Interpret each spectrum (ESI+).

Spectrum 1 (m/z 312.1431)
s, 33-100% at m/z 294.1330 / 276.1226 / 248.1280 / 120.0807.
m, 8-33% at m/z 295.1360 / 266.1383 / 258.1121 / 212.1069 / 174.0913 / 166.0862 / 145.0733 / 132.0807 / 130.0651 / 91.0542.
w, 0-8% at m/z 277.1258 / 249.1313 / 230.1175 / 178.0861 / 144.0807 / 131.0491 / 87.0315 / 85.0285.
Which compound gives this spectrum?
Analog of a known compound (O=CC(NC(Cc1ccccc1)C(=O)O)C(O)C(O)C(O)CO); mass difference -15.9949, -O. Likely C15H21NO6, observed as [M+H]+. Treat the relationship as a lead only. tR 0.6 min.
Peaks: 85.0285 C4H5O2+; 91.0542 C7H7+; 120.0807 C8H10N+ loss of C7H12O6; 130.0651 C9H8N+ loss of C6H14O6; 131.0491 C9H7O+ loss of C6H15NO5; 132.0807 C9H10N+ loss of C6H12O6; 144.0807 C10H10N+ loss of C5H12O6; 166.0862 C9H12NO2+ loss of C6H10O4; 174.0913 C11H12NO+ loss of C4H10O5; 178.0861 C10H12NO2+ loss of C5H10O4; 212.1069 C14H14NO+ loss of CH8O5; 230.1175 C14H16NO2+ loss of CH6O4; 248.1280 C14H18NO3+ loss of CH2O2 + H2O; 258.1121 C15H16NO3+ loss of 3 H2O; 266.1383 C14H20NO4+ loss of CH2O2; 276.1226 C15H18NO4+ loss of 2 H2O; 294.1330 C15H20NO5+ loss of H2O

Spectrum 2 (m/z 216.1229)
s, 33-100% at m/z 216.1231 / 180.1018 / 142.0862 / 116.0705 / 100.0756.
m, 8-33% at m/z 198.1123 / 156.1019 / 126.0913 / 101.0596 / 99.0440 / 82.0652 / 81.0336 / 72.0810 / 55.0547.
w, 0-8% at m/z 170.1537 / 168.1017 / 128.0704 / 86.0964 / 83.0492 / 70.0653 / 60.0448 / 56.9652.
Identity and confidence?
Likely formula C10H17NO4 ([M+H]+, ion C10H18NO4+). Confidence 0.83. tR 0.6 min.
Peaks: 55.0547 C4H7+ loss of C6H11NO4; 60.0448 C2H6NO+ loss of C8H12O3; 70.0653 C4H8N+ loss of C6H10O4; 72.0810 C4H10N+ loss of C6H8O4; 81.0336 C5H5O+ loss of C5H13NO3; 82.0652 C5H8N+ loss of C5H10O4; 83.0492 C5H7O+ loss of C5H11NO3; 86.0964 C5H12N+ loss of C5H6O4; 99.0440 C5H7O2+ loss of C5H11NO2; 100.0756 C5H10NO+ loss of C5H8O3; 101.0596 C5H9O2+ loss of C5H9NO2; 116.0705 C5H10NO2+ loss of C5H8O2; 126.0913 C7H12NO+ loss of C3H6O3; 128.0704 C6H10NO2+ loss of C4H8O2; 142.0862 C7H12NO2+ loss of C3H6O2; 156.1019 C8H14NO2+ loss of C2H4O2; 168.1017 C9H14NO2+ loss of CH4O2; 180.1018 C10H14NO2+ loss of 2 H2O; 198.1123 C10H16NO3+ loss of H2O; 216.1231 C10H18NO4+ (precursor)

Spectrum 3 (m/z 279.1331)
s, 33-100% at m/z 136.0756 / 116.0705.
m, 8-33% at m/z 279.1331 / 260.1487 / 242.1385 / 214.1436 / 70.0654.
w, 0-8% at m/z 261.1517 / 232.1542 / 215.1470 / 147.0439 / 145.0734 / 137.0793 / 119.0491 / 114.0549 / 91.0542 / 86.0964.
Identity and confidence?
Level 3: C14H18N2O4 | [M+H]+ | tyrosyl-proline or isomer | NC(Cc1ccc(O)cc1)C(=O)N1CCCC1C(=O)O. Class: Organic acids and derivatives / Carboxylic acids and derivatives. tR 0.6 min.
Peaks: 70.0654 C4H8N+; 86.0964 C5H12N+ loss of C9H7NO4; 91.0542 C7H7+ loss of C7H12N2O4; 114.0549 C5H8NO2+ loss of C9H11NO2; 116.0705 C5H10NO2+ loss of C9H9NO2; 119.0491 C8H7O+ loss of C6H12N2O3; 136.0756 C8H10NO+ loss of C6H9NO3; 147.0439 C9H7O2+ loss of C5H12N2O2; 279.1331 C14H19N2O4+ (precursor)

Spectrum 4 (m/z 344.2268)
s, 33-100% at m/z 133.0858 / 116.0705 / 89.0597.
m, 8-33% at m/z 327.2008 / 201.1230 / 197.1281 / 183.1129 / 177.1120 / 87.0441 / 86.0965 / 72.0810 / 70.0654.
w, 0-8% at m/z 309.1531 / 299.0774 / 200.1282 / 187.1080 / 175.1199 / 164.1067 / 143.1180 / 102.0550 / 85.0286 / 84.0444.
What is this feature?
The ion is C14H34NO8+. Class: Organooxygen compounds. Confidence 1.00. tR 0.6 min.
Peaks: 85.0286 C4H5O2+; 87.0441 C4H7O2+; 89.0597 C4H9O2+; 164.1067 C10H14NO+ loss of C4H20O7; 177.1120 C8H17O4+ loss of C6H17NO4; 327.2008 C14H31O8+ loss of NH3

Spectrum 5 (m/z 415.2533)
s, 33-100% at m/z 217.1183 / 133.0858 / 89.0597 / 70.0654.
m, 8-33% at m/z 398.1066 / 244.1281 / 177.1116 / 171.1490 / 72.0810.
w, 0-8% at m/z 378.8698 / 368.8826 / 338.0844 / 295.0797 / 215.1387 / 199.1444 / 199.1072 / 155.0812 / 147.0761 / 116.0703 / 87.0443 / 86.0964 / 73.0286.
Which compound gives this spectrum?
Likely formula C19H34N4O6 ([M+H]+, ion C19H35N4O6+). Confidence 0.95. tR 0.7 min.
Peaks: 70.0654 C4H8N+; 72.0810 C4H10N+; 73.0286 C3H5O2+; 86.0964 C5H12N+; 87.0443 C4H7O2+; 89.0597 C4H9O2+; 116.0703 C5H10NO2+; 147.0761 C5H11N2O3+; 155.0812 C7H11N2O2+; 171.1490 C9H19N2O+; 177.1116 C8H17O4+; 199.1072 C9H15N2O3+; 199.1444 C10H19N2O2+; 215.1387 C10H19N2O3+; 217.1183 C9H17N2O4+ loss of C10H18N2O2; 244.1281 C10H18N3O4+ loss of C9H17NO2

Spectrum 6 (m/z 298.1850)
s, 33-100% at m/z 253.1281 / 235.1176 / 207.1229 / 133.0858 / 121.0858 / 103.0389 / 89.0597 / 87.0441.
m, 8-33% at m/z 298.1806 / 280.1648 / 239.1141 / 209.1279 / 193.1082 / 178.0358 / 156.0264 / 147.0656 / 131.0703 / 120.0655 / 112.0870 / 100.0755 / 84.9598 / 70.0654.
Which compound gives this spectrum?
The ion is C12H28NO7+. Confidence 0.95. tR 0.6 min.
Peaks: 87.0441 C4H7O2+; 89.0597 C4H9O2+; 103.0389 C4H7O3+ loss of C8H21NO4; 121.0858 C5H13O3+ loss of C7H15NO4; 131.0703 C6H11O3+ loss of C6H17NO4; 147.0656 C6H11O4+ loss of C6H17NO3; 207.1229 C9H19O5+ loss of C3H9NO2; 235.1176 C10H19O6+ loss of C2H9NO; 253.1281 C10H21O7+ loss of C2H7N

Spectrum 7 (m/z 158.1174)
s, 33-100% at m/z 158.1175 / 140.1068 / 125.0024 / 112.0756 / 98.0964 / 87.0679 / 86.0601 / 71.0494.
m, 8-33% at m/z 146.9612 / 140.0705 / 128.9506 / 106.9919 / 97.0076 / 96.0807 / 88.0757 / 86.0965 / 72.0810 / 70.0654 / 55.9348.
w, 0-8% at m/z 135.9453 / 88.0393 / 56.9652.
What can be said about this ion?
The ion is C8H16NO2+. Confidence 0.98. tR 0.6 min.
Peaks: 70.0654 C4H8N+ loss of C4H8O2; 71.0494 C4H7O+ loss of C4H9NO; 72.0810 C4H10N+ loss of C4H6O2; 86.0601 C4H8NO+ loss of C4H8O; 86.0965 C5H12N+ loss of C3H4O2; 88.0393 C3H6NO2+ loss of C5H10; 88.0757 C4H10NO+ loss of C4H6O; 96.0807 C6H10N+ loss of C2H6O2; 98.0964 C6H12N+ loss of C2H4O2; 112.0756 C6H10NO+ loss of C2H6O; 140.1068 C8H14NO+ loss of H2O; 158.1175 C8H16NO2+ (precursor)

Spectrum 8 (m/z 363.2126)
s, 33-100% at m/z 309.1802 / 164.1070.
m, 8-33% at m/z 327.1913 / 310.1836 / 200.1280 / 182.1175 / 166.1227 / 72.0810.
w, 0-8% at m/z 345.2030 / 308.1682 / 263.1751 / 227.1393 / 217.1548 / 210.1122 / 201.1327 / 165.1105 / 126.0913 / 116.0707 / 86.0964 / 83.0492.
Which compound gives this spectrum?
Likely formula C16H30N2O7 ([M+H]+, ion C16H31N2O7+). Confidence 0.96. tR 0.7 min.
Peaks: 72.0810 C4H10N+; 83.0492 C5H7O+; 164.1070 C10H14NO+ loss of C6H17NO6; 166.1227 C10H16NO+ loss of C6H15NO6; 182.1175 C10H16NO2+ loss of C6H15NO5; 200.1280 C10H18NO3+ loss of C6H13NO4; 217.1548 C10H21N2O3+ loss of C6H10O4; 227.1393 C11H19N2O3+ loss of C5H12O4; 263.1751 C15H23N2O2+ loss of CH8O5; 309.1802 C16H25N2O4+ loss of 3 H2O; 327.1913 C16H27N2O5+ loss of 2 H2O; 345.2030 C16H29N2O6+ loss of H2O
Structure candidates for C16H30N2O7 [M+H]+, most likely first: CC(C)C(NC(=O)C(NCC1(O)OCCC(O)C1O)C(C)C)C(=O)O (in silico) (0.11); CC(C)C(NC(=O)C(NCC(=O)C(O)C(O)C(C)O)C(C)C)C(=O)O (in silico) (0.03); other (0.86)

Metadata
Organism or sample type: Homo sapiens
Mass spectrometer: Q Exactive
Study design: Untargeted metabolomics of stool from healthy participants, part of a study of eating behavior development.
Material: stool
Extract: ethanol-water (9:1)
Method: C18 RP-UHPLC, Q Exactive, positive mode
Clinical group: healthy
Dataset: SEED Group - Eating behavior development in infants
